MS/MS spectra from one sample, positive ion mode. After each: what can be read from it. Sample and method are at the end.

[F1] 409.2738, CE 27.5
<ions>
<p mass="105.070" abundance="999" ann="C8H9+"/>
<p mass="221.154" abundance="822" ann="C14H21O2+"/>
<p mass="119.086" abundance="639" ann="C9H11+"/>
<p mass="95.050" abundance="480" ann="C6H7O+"/>
<p mass="93.070" abundance="460" ann="C7H9+"/>
<p mass="147.117" abundance="374" ann="C11H15+"/>
<p mass="91.055" abundance="367" ann="C7H7+"/>
<p mass="409.273" abundance="367" ann="C27H37O3+ precursor"/>
<p mass="165.091" abundance="365" ann="C10H13O2+"/>
<p mass="81.071" abundance="348" ann="C6H9+"/>
</ions>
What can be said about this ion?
The ion is C27H37O3+. Class: Prenol lipids. Confidence 0.99.

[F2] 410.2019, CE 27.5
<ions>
<p mass="127.112" abundance="999" ann="C8H15O+"/>
<p mass="109.101" abundance="250" ann="C8H13+"/>
<p mass="145.122" abundance="172" ann="C8H17O2+"/>
<p mass="163.039" abundance="160" ann="C9H7O3+"/>
<p mass="57.034" abundance="151" ann="C3H5O+"/>
<p mass="85.029" abundance="93" ann="C4H5O2+"/>
<p mass="127.039" abundance="49" ann="C6H7O3+"/>
<p mass="97.029" abundance="48" ann="C5H5O2+"/>
<p mass="69.034" abundance="45" ann="C4H5O+"/>
<p mass="83.086" abundance="41" ann="C6H11+"/>
</ions>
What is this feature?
Ion C17H32NO10+, likely [M+NH4]+ of C17H28O10; structure open. Class: Saccharolipids. Confidence 0.90.
Structure candidates for C17H28O10 [M+NH4]+, most likely first: CCCCCC(=O)CCOC1OC(COC(=O)CC(=O)O)C(O)C(O)C1O (in silico), p=0.21; other, p=0.79

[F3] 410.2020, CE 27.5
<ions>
<p mass="145.122" abundance="999" ann="C8H17O2+"/>
<p mass="85.029" abundance="533" ann="C4H5O2+"/>
<p mass="127.039" abundance="409" ann="C6H7O3+"/>
<p mass="127.112" abundance="363" ann="C8H15O+"/>
<p mass="99.081" abundance="332" ann="C6H11O+"/>
<p mass="87.008" abundance="257" ann="C3H3O3+"/>
<p mass="105.019" abundance="245" ann="C3H5O4+"/>
<p mass="97.029" abundance="224" ann="C5H5O2+"/>
<p mass="71.086" abundance="216" ann="C5H11+"/>
<p mass="109.029" abundance="196" ann="C6H5O2+"/>
</ions>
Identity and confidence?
Ion C17H32NO10+, likely [M+NH4]+ of C17H28O10; structure open. Class: Saccharolipids. Confidence 0.99.
Structure candidates for C17H28O10 [M+NH4]+, most likely first: CCCCCC(=O)CCOC1OC(COC(=O)CC(=O)O)C(O)C(O)C1O (in silico), p=0.21; other, p=0.79

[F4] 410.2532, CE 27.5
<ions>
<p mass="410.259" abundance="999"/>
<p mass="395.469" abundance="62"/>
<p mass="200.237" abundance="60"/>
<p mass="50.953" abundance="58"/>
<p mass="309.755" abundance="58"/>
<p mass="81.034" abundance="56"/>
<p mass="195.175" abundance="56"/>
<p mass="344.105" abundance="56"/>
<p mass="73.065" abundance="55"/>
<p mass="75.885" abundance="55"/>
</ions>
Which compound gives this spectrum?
No confident match or formula.

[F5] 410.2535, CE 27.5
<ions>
<p mass="315.196" abundance="999" ann="C20H27O3+"/>
<p mass="95.050" abundance="819" ann="C6H7O+"/>
<p mass="163.112" abundance="725" ann="C11H15O+"/>
<p mass="375.216" abundance="566" ann="C22H31O5+"/>
<p mass="81.034" abundance="523" ann="C5H5O+"/>
<p mass="297.186" abundance="428" ann="C20H25O2+"/>
<p mass="121.101" abundance="415" ann="C9H13+"/>
<p mass="119.086" abundance="358" ann="C9H11+"/>
<p mass="173.133" abundance="352" ann="C13H17+"/>
<p mass="175.149" abundance="290" ann="C13H19+"/>
</ions>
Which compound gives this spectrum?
Ion C22H36NO6+, likely [M+NH4]+ of C22H32O6; structure open. Class: Prenol lipids. Confidence 0.99.
Structure candidates for C22H32O6 [M+NH4]+, most likely first: CC(=O)OC1CCC2(C)C(C(=O)C(O)C(C)C2(O)CCc2ccoc2)C1(C)C, p=0.17; CC(=O)OCC1(C)CCCC2(C)C1C(=O)C(O)C(C)C2(O)CCc1ccoc1, p=0.09; CC(=O)OC1C(=O)C2C(C)(C)CCCC2(C)C(O)(CCc2ccoc2)C1(C)O, p=0.03; other, p=0.71

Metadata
Species named by the depositors: Leonurus japonicus
Instrument: Q Exactive
Title: Reference metabolome of Leonurus japonicus, several tissues, redundant spectra removed
